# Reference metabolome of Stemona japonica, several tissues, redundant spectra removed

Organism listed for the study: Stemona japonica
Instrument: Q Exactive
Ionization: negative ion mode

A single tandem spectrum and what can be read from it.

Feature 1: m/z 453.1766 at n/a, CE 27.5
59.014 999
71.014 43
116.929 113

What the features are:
1 (453.1766): Formula only (level 4): C22H30O10, [M-H]-.
